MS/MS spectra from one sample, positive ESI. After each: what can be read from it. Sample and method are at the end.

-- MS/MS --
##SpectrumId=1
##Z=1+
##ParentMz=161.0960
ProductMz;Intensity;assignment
161.0959;999;C11H13O+ (precursor)
133.1012;139;C10H13+ (CO lost)
105.0697;107;C8H9+ (C3H4O lost)
133.0645;81;C9H9O+ (C2H4 lost)
119.0850;49;C9H11+ (C2H2O lost)
120.0556;48;
146.0721;34;C10H10O+•
143.0849;34;C11H11+ (H2O lost)
91.0538;27;C7H7+ (C4H6O lost)
121.0635;27;
93.0441;23;
115.0534;21;C9H7+ (C2H6O lost)
134.0706;14;
87.1182;11;
ID: Ion formula C11H13O+; adduct and structure open. May be an in-source fragment. Confidence 1.00. It comes off at 11 s.

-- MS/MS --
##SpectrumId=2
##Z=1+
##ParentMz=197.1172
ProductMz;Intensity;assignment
179.1063;999;C11H15O2+ (H2O lost)
197.1166;821;C11H17O3+ (precursor)
135.1168;427;C10H15+ (CH2O3 lost)
161.0959;268;C11H13O+ (2 H2O lost)
133.1012;241;C10H13+ (CH2O2 + H2O lost)
107.0853;218;C8H11+ (C3H6O3 lost)
155.0948;161;
169.1008;124;
113.0818;122;
151.0753;121;C9H11O2+ (C2H6O lost)
137.0819;115;
137.0956;106;C9H13O+ (C2H4O2 lost)
151.1112;105;C10H15O+ (CH2O2 lost)
137.0589;99;C8H9O2+ (C3H8O lost)
ID: C11H16O3, [M+H]+: Loliolide or an isomer (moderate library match). CC1(C)CC(O)CC2(C)OC(=O)C=C12. It comes off at 15 s.

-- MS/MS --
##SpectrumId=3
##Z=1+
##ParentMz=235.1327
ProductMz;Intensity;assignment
235.1314;999;C14H19O3+ (precursor)
149.0231;430;C8H5O3+ (C6H14 lost)
193.1217;330;C12H17O2+ (C2H2O lost)
175.1120;296;C12H15O+ (C2H4O2 lost)
179.1066;294;C11H15O2+ (C3H4O lost)
217.1192;235;
171.1153;198;
189.0886;195;
175.0742;195;C11H11O2+ (C3H8O lost)
161.0948;177;C11H13O+ (C3H6O2 lost)
189.1256;177;
151.0744;174;C9H11O2+ (C5H8O lost)
161.0588;174;C10H9O2+ (C4H10O lost)
161.1314;159;C12H17+ (C2H2O3 lost)
ID: Ion formula C14H19O3+; adduct and structure open. Confidence 1.00. It comes off at 18 s.

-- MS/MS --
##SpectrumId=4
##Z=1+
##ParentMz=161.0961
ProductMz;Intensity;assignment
161.0957;999;C11H13O+ (precursor)
133.1009;140;C10H13+ (CO lost)
105.0696;105;C8H9+ (C3H4O lost)
133.0644;87;C9H9O+ (C2H4 lost)
120.0551;53;
119.0850;39;C9H11+ (C2H2O lost)
143.0852;39;C11H11+ (H2O lost)
146.0716;34;C10H10O+•
93.0438;19;
91.0535;19;C7H7+ (C4H6O lost)
128.0603;18;
115.0535;12;C9H7+ (C2H6O lost)
117.0691;12;C9H9+ (C2H4O lost)
119.0597;11;
ID: Ion formula C11H13O+; adduct and structure open. Confidence 1.00. It comes off at 28 s.

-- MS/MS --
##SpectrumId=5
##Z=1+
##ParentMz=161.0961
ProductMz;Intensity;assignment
161.0960;999;C11H13O+ (precursor)
133.1012;147;C10H13+ (CO lost)
105.0698;97;C8H9+ (C3H4O lost)
133.0649;80;C9H9O+ (C2H4 lost)
120.0556;55;
119.0853;54;C9H11+ (C2H2O lost)
146.0717;32;C10H10O+•
143.0849;30;C11H11+ (H2O lost)
121.0631;24;
117.0690;24;C9H9+ (C2H4O lost)
93.0438;23;
134.0703;17;
91.0534;15;C7H7+ (C4H6O lost)
97.9033;11;
ID: Ion formula C11H13O+; adduct and structure open. Confidence 1.00. It comes off at 29 s.

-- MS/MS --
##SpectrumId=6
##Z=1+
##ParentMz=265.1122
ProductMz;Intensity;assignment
265.1113;999;C12H17N4OS+ (precursor)
122.0712;776;C6H8N3+ (C6H9NOS lost)
123.0789;384;C6H9N3+•
237.1165;340;C11H17N4S+ (CO lost)
220.0903;286;C11H14N3S+ (CH3NO lost)
116.0527;106;C5H10NS+ (C7H7N3O lost)
167.0936;92;
115.0445;64;
191.1276;59;
191.0686;55;
187.1108;54;
149.0222;51;
219.1387;48;
81.0442;48;C4H5N2+ (C8H12N2OS lost)
ID: Ion formula C12H17N4OS+; adduct and structure open. Confidence 0.93. It comes off at 36 s.

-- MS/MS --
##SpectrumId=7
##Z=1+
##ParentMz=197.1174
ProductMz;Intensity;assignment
179.1066;999;C11H15O2+ (H2O lost)
197.1160;877;C11H17O3+ (precursor)
135.1166;438;C10H15+ (CH2O3 lost)
133.1010;284;C10H13+ (CH2O2 + H2O lost)
161.0960;223;C11H13O+ (2 H2O lost)
107.0854;211;C8H11+ (C3H6O3 lost)
137.0959;158;C9H13O+ (C2H4O2 lost)
169.1003;133;
151.0746;118;C9H11O2+ (C2H6O lost)
137.0585;97;C8H9O2+ (C3H8O lost)
155.0848;93;
109.1004;85;C8H13+ (C3H4O3 lost)
151.1111;80;C10H15O+ (CH2O2 lost)
187.0538;74;
ID: Level 3: C11H16O3 | [M+H]+ | Loliolide or isomer | CC1(C)CC(O)CC2(C)OC(=O)C=C12. It comes off at 36 s.

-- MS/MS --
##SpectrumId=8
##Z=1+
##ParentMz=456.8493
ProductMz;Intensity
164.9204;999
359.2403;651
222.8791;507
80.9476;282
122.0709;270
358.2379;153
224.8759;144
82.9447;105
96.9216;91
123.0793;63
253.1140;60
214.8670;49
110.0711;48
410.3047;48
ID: No annotation. It comes off at 45 s.

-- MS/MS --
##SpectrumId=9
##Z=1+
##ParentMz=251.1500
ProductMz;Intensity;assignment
251.1504;999;C12H19N4O2+ (precursor)
223.1553;835;C11H19N4O+ (CO lost)
122.0712;283;C6H8N3+ (C6H11NO2 lost)
124.0869;152;C6H10N3+ (C6H9NO2 lost)
123.0790;126;C6H9N3+•
81.0445;60;C4H5N2+ (C8H14N2O2 lost)
205.0973;56;C11H13N2O2+ (CH6N2 lost)
206.1288;44;C11H16N3O+ (CH3NO lost)
102.0912;41;C5H12NO+ (C7H7N3O lost)
206.1002;32;
224.0918;27;
ID: Ion C12H19N4O2+, likely [M+H]+ of C12H18N4O2; structure open. Confidence 0.78. It comes off at 69 s.
Chance of each structure for C12H18N4O2 [M+H]+: CC(=CCCO)N(C=O)Cc1cnc(C)nc1N: 0.30 | CCC(=O)C(C)N(C=O)Cc1cnc(C)nc1N (in silico): 0.06 | not listed: 0.64

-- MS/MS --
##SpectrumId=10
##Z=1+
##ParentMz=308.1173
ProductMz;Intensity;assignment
308.1175;999;C13H18N5O2S+ (precursor)
122.0711;898;C6H8N3+ (C7H10N2O2S lost)
159.0585;314;C6H11N2OS+ (C7H7N3O lost)
123.0789;232;C6H9N3+•
139.0977;84;C6H11N4+ (C7H7NO2S lost)
263.0960;68;C12H15N4OS+ (CH3NO lost)
81.0445;49;C4H5N2+
187.0532;43;C7H11N2O2S+ (C6H7N3 lost)
167.0926;40;C7H11N4O+ (C6H7NOS lost)
162.1022;38;C9H12N3+ (C4H6N2O2S lost)
150.0660;26;
137.0819;24;
280.1223;23;
204.1129;20;
ID: Ion formula C13H18N5O2S+; adduct and structure open. Confidence 0.91. It comes off at 72 s.

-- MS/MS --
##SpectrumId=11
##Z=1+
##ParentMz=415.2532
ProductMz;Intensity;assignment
89.0594;999;C4H9O2+
133.0858;448;C6H13O3+
281.1063;105;
87.0438;62;C4H7O2+
107.0699;61;C4H11O3+
253.1115;50;
177.1116;41;C8H17O4+
122.0709;34;
314.0876;30;
ID: [M+H]+ of C18H38O10: Nonaethylene glycol, OCCOCCOCCOCCOCCOCCOCCOCCOCCO, or an isomer much like it. Class: Organooxygen compounds. Confidence 0.92. It comes off at 72 s.
Chance of each structure for C18H38O10 [M+H]+: Nonaethylene glycol, OCCOCCOCCOCCOCCOCCOCCOCCOCCO: 0.46 | not listed: 0.54

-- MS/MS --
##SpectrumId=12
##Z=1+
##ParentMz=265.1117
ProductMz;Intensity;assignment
265.1118;999;C12H17N4OS+ (precursor)
122.0711;583;C6H8N3+ (C6H9NOS lost)
123.0789;518;C6H9N3+•
237.1167;336;C11H17N4S+ (CO lost)
220.0901;294;C11H14N3S+ (CH3NO lost)
191.1288;60;C10H15N4+ (C2H2OS lost)
247.1067;56;
115.0449;46;
81.0444;37;C4H5N2+ (C8H12N2OS lost)
116.0527;37;C5H10NS+ (C7H7N3O lost)
174.1024;37;C10H12N3+ (C2H5NOS lost)
179.0634;37;C9H11N2S+ (C3H6N2O lost)
167.0926;31;C7H11N4O+ (C5H6S lost)
126.0371;26;C6H8NS+ (C6H9N3O lost)
ID: Ion formula C12H17N4OS+; adduct and structure open. Confidence 0.93. It comes off at 82 s.

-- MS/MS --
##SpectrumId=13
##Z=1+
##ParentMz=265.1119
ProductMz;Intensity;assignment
265.1120;999;C12H17N4OS+ (precursor)
122.0712;559;C6H8N3+ (C6H9NOS lost)
123.0791;514;C6H9N3+•
237.1167;325;C11H17N4S+ (CO lost)
220.0903;293;C11H14N3S+ (CH3NO lost)
191.1294;64;C10H15N4+ (C2H2OS lost)
247.1070;61;
115.0449;46;
179.0633;43;C9H11N2S+ (C3H6N2O lost)
116.0526;42;C5H10NS+ (C7H7N3O lost)
174.1027;37;C10H12N3+ (C2H5NOS lost)
81.0445;32;C4H5N2+ (C8H12N2OS lost)
126.0377;26;C6H8NS+ (C6H9N3O lost)
167.0931;23;C7H11N4O+ (C5H6S lost)
ID: Ion formula C12H17N4OS+; adduct and structure open. Confidence 0.93. It comes off at 90 s.

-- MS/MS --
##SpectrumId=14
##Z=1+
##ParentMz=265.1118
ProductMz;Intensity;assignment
265.1118;999;C12H17N4OS+ (precursor)
122.0711;548;C6H8N3+ (C6H9NOS lost)
123.0789;488;C6H9N3+•
237.1166;296;C11H17N4S+ (CO lost)
220.0902;289;C11H14N3S+ (CH3NO lost)
191.1287;61;C10H15N4+ (C2H2OS lost)
247.1059;51;
179.0634;41;C9H11N2S+ (C3H6N2O lost)
116.0527;32;C5H10NS+ (C7H7N3O lost)
115.0449;31;
174.1023;30;C10H12N3+ (C2H5NOS lost)
137.0819;29;C6H9N4+ (C6H8OS lost)
81.0444;29;C4H5N2+ (C8H12N2OS lost)
247.1487;22;
ID: Ion formula C12H17N4OS+; adduct and structure open. Confidence 0.93. It comes off at 91 s.

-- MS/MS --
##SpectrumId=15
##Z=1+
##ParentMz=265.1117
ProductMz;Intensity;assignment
265.1115;999;C12H17N4OS+ (precursor)
122.0710;543;C6H8N3+ (C6H9NOS lost)
123.0788;496;C6H9N3+•
237.1163;335;C11H17N4S+ (CO lost)
220.0898;312;C11H14N3S+ (CH3NO lost)
191.1291;57;C10H15N4+ (C2H2OS lost)
247.1049;47;
179.0634;42;C9H11N2S+ (C3H6N2O lost)
115.0447;38;
174.1025;37;C10H12N3+ (C2H5NOS lost)
116.0527;36;C5H10NS+ (C7H7N3O lost)
81.0444;32;C4H5N2+ (C8H12N2OS lost)
126.0369;27;C6H8NS+ (C6H9N3O lost)
137.0814;22;C6H9N4+ (C6H8OS lost)
ID: Ion formula C12H17N4OS+; adduct and structure open. Confidence 0.93. It comes off at 99 s.

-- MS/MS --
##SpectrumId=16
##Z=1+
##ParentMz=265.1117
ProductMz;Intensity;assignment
265.1118;999;C12H17N4OS+ (precursor)
122.0711;504;C6H8N3+ (C6H9NOS lost)
123.0789;481;C6H9N3+•
237.1166;326;C11H17N4S+ (CO lost)
220.0901;282;C11H14N3S+ (CH3NO lost)
191.1294;54;C10H15N4+ (C2H2OS lost)
247.1084;49;
179.0634;46;C9H11N2S+ (C3H6N2O lost)
115.0449;44;
116.0527;43;C5H10NS+ (C7H7N3O lost)
81.0445;38;C4H5N2+ (C8H12N2OS lost)
174.1026;37;C10H12N3+ (C2H5NOS lost)
126.0372;23;C6H8NS+ (C6H9N3O lost)
247.1438;17;
ID: Ion formula C12H17N4OS+; adduct and structure open. Confidence 0.93. It comes off at 104 s.

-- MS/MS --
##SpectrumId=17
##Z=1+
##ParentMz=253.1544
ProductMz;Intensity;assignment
208.0967;999;C11H14NO3+ (C2H7N lost)
180.1018;252;C10H14NO2+ (C3H7NO lost)
154.0862;182;C8H12NO2+ (C5H9NO lost)
72.0442;176;C3H6NO+ (C10H15NO2 lost)
253.1550;159;C13H21N2O3+ (precursor)
224.1180;61;
110.0709;20;
ID: Ion C13H21N2O3+, likely [M+H]+ of C13H20N2O3; structure open. Confidence 0.76. It comes off at 108 s.
Chance of each structure for C13H20N2O3 [M+H]+: COc1ccc(OC(=O)N(C)C)c(CN(C)C)c1: 0.06 | COc1ccc(CN(C)C)c(OC(=O)N(C)C)c1: 0.04 | not listed: 0.90

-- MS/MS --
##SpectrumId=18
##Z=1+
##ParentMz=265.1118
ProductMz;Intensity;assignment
265.1118;999;C12H17N4OS+ (precursor)
122.0711;543;C6H8N3+ (C6H9NOS lost)
123.0789;519;C6H9N3+•
237.1167;323;C11H17N4S+ (CO lost)
220.0902;287;C11H14N3S+ (CH3NO lost)
191.1292;66;C10H15N4+ (C2H2OS lost)
247.1055;49;
179.0635;45;C9H11N2S+ (C3H6N2O lost)
115.0448;40;
116.0527;35;C5H10NS+ (C7H7N3O lost)
81.0444;35;C4H5N2+ (C8H12N2OS lost)
174.1024;34;C10H12N3+ (C2H5NOS lost)
137.0817;27;C6H9N4+ (C6H8OS lost)
126.0370;24;C6H8NS+ (C6H9N3O lost)
ID: Ion formula C12H17N4OS+; adduct and structure open. Confidence 0.93. It comes off at 112 s.

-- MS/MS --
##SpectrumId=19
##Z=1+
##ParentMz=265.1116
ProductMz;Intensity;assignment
265.1118;999;C12H17N4OS+ (precursor)
122.0711;503;C6H8N3+ (C6H9NOS lost)
123.0789;474;C6H9N3+•
237.1167;326;C11H17N4S+ (CO lost)
220.0901;290;C11H14N3S+ (CH3NO lost)
191.1291;68;C10H15N4+ (C2H2OS lost)
247.1059;42;
179.0634;41;C9H11N2S+ (C3H6N2O lost)
174.1024;39;C10H12N3+ (C2H5NOS lost)
115.0448;37;
81.0443;33;C4H5N2+ (C8H12N2OS lost)
116.0527;33;C5H10NS+ (C7H7N3O lost)
126.0369;19;
154.0428;19;
ID: Ion formula C12H17N4OS+; adduct and structure open. Confidence 0.93. It comes off at 112 s.

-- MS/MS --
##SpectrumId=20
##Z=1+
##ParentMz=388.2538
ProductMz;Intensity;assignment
89.0595;999;C4H9O2+ (*CCOCCO)
133.0858;648;C6H13O3+ (*CCOCCOCCO)
177.1124;103;C8H17O4+ (*CCOCCOCCOCCO)
107.0700;58;C4H11O3+ (*OCCOCCO)
87.0436;44;C4H7O2+
122.0706;37;
ID: C16H34O9, seen as [M+NH4]+; assigned to Octaethylene glycol, OCCOCCOCCOCCOCCOCCOCCOCCO. Class: Organooxygen compounds. Confidence 0.91. It comes off at 114 s.
Chance of each structure for C16H34O9 [M+NH4]+: Octaethylene glycol, OCCOCCOCCOCCOCCOCCOCCOCCO: 0.91 | not listed: 0.09

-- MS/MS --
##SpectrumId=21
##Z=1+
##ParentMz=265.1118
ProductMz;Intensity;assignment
265.1116;999;C12H17N4OS+ (precursor)
122.0710;503;C6H8N3+ (C6H9NOS lost)
123.0788;502;C6H9N3+•
237.1164;317;C11H17N4S+ (CO lost)
220.0900;278;C11H14N3S+ (CH3NO lost)
191.1290;61;C10H15N4+ (C2H2OS lost)
174.1024;41;C10H12N3+ (C2H5NOS lost)
115.0447;41;
179.0635;40;C9H11N2S+ (C3H6N2O lost)
247.1053;34;
81.0444;29;C4H5N2+ (C8H12N2OS lost)
116.0526;28;C5H10NS+ (C7H7N3O lost)
126.0366;23;C6H8NS+ (C6H9N3O lost)
137.0818;21;C6H9N4+ (C6H8OS lost)
ID: Ion formula C12H17N4OS+; adduct and structure open. Confidence 0.93. It comes off at 121 s.

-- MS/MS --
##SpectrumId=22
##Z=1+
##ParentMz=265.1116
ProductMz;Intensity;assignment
265.1119;999;C12H17N4OS+ (precursor)
122.0711;529;C6H8N3+ (C6H9NOS lost)
123.0789;512;C6H9N3+•
237.1167;350;C11H17N4S+ (CO lost)
220.0901;298;C11H14N3S+ (CH3NO lost)
191.1292;71;C10H15N4+ (C2H2OS lost)
179.0636;49;C9H11N2S+ (C3H6N2O lost)
115.0448;42;
81.0445;35;C4H5N2+ (C8H12N2OS lost)
247.1051;35;
116.0526;32;C5H10NS+ (C7H7N3O lost)
126.0370;31;C6H8NS+ (C6H9N3O lost)
174.1025;31;C10H12N3+ (C2H5NOS lost)
137.0822;23;C6H9N4+ (C6H8OS lost)
ID: Ion formula C12H17N4OS+; adduct and structure open. Confidence 0.93. It comes off at 121 s.

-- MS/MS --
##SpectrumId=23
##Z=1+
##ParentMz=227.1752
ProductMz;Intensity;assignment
227.1751;999;C12H23N2O2+ (precursor)
100.1118;234;C6H14N+ (C6H9NO2 lost)
209.1646;224;C12H21N2O+ (H2O lost)
114.0911;82;C6H12NO+ (C6H11NO lost)
96.0805;62;C6H10N+ (C6H13NO2 lost)
113.1072;18;C6H13N2+ (C6H10O2 lost)
83.0854;8;
115.0753;7;
199.1113;5;
ID: Ion formula C12H23N2O2+; adduct and structure open. Confidence 0.99. It comes off at 124 s.

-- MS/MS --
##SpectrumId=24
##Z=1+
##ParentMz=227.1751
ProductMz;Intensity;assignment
227.1750;999;C12H23N2O2+ (precursor)
100.1117;252;C6H14N+ (C6H9NO2 lost)
209.1645;250;C12H21N2O+ (H2O lost)
114.0910;92;C6H12NO+ (C6H11NO lost)
96.0804;63;C6H10N+ (C6H13NO2 lost)
113.1071;19;C6H13N2+ (C6H10O2 lost)
115.0751;9;
83.0851;7;
69.0697;5;
199.1108;5;
97.0647;5;
117.1381;5;
ID: Ion formula C12H23N2O2+; adduct and structure open. Confidence 0.99. It comes off at 126 s.

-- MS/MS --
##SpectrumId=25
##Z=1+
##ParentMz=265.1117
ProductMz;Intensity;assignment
265.1116;999;C12H17N4OS+ (precursor)
122.0711;515;C6H8N3+ (C6H9NOS lost)
123.0789;505;C6H9N3+•
237.1166;324;C11H17N4S+ (CO lost)
220.0900;300;C11H14N3S+ (CH3NO lost)
191.1291;65;C10H15N4+ (C2H2OS lost)
179.0635;43;C9H11N2S+ (C3H6N2O lost)
115.0448;39;
116.0526;35;C5H10NS+ (C7H7N3O lost)
81.0445;34;C4H5N2+ (C8H12N2OS lost)
174.1025;33;C10H12N3+ (C2H5NOS lost)
247.1048;29;
126.0371;28;C6H8NS+ (C6H9N3O lost)
137.0817;24;C6H9N4+ (C6H8OS lost)
ID: Ion formula C12H17N4OS+; adduct and structure open. Confidence 0.93. It comes off at 129 s.

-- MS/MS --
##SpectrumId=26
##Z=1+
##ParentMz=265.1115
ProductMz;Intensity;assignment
265.1118;999;C12H17N4OS+ (precursor)
122.0712;505;C6H8N3+ (C6H9NOS lost)
123.0789;505;C6H9N3+•
237.1167;339;C11H17N4S+ (CO lost)
220.0902;302;C11H14N3S+ (CH3NO lost)
191.1291;70;C10H15N4+ (C2H2OS lost)
179.0637;42;C9H11N2S+ (C3H6N2O lost)
174.1024;39;C10H12N3+ (C2H5NOS lost)
115.0448;39;
81.0445;35;C4H5N2+ (C8H12N2OS lost)
116.0527;35;C5H10NS+ (C7H7N3O lost)
247.1048;34;
126.0371;23;C6H8NS+ (C6H9N3O lost)
137.0822;19;
ID: Ion formula C12H17N4OS+; adduct and structure open. Confidence 0.93. It comes off at 130 s.

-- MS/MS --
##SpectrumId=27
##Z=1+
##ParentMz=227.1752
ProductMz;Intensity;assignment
227.1749;999;C12H23N2O2+ (precursor)
100.1117;404;C6H14N+ (C6H9NO2 lost)
209.1644;282;C12H21N2O+ (H2O lost)
114.0910;78;C6H12NO+ (C6H11NO lost)
96.0804;68;C6H10N+ (C6H13NO2 lost)
113.1069;17;C6H13N2+ (C6H10O2 lost)
83.0852;12;
115.0750;8;
ID: Ion formula C12H23N2O2+; adduct and structure open. Confidence 0.99. It comes off at 133 s.

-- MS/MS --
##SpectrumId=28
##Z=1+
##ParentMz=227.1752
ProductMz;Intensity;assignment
227.1752;999;C12H23N2O2+ (precursor)
100.1118;397;C6H14N+ (C6H9NO2 lost)
209.1647;278;C12H21N2O+ (H2O lost)
114.0911;80;C6H12NO+ (C6H11NO lost)
96.0805;68;C6H10N+ (C6H13NO2 lost)
113.1071;17;C6H13N2+ (C6H10O2 lost)
83.0853;13;
117.1385;9;
ID: Ion formula C12H23N2O2+; adduct and structure open. Confidence 0.99. It comes off at 134 s.

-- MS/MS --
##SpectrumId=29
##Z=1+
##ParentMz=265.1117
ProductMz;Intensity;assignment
265.1119;999;C12H17N4OS+ (precursor)
122.0712;490;C6H8N3+ (C6H9NOS lost)
123.0790;484;C6H9N3+•
237.1169;335;C11H17N4S+ (CO lost)
220.0903;285;C11H14N3S+ (CH3NO lost)
191.1292;65;C10H15N4+ (C2H2OS lost)
179.0637;48;C9H11N2S+ (C3H6N2O lost)
115.0450;42;
174.1026;41;C10H12N3+ (C2H5NOS lost)
116.0528;32;C5H10NS+ (C7H7N3O lost)
247.1049;31;
81.0446;31;C4H5N2+ (C8H12N2OS lost)
126.0372;23;C6H8NS+ (C6H9N3O lost)
154.0435;20;C6H8N3S+ (C6H9NO lost)
ID: Ion formula C12H17N4OS+; adduct and structure open. Confidence 0.93. It comes off at 138 s.

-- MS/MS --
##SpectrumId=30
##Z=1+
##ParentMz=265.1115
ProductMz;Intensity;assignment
265.1118;999;C12H17N4OS+ (precursor)
122.0712;499;C6H8N3+ (C6H9NOS lost)
123.0789;498;C6H9N3+•
237.1168;331;C11H17N4S+ (CO lost)
220.0902;301;C11H14N3S+ (CH3NO lost)
191.1291;67;C10H15N4+ (C2H2OS lost)
179.0636;45;C9H11N2S+ (C3H6N2O lost)
115.0448;44;
174.1024;42;C10H12N3+ (C2H5NOS lost)
81.0445;34;C4H5N2+ (C8H12N2OS lost)
116.0527;28;C5H10NS+ (C7H7N3O lost)
247.1042;27;
126.0370;23;C6H8NS+ (C6H9N3O lost)
137.0818;22;C6H9N4+ (C6H8OS lost)
ID: Ion formula C12H17N4OS+; adduct and structure open. Confidence 0.93. It comes off at 139 s.

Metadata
Source given for the study: environmental samples
MS platform: Q Exactive
Preparation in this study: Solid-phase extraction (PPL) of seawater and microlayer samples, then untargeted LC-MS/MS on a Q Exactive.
Setting: seaspray mesocosm
Extract: solid-phase extraction (PPL)
Material: dissolved organic matter
Project: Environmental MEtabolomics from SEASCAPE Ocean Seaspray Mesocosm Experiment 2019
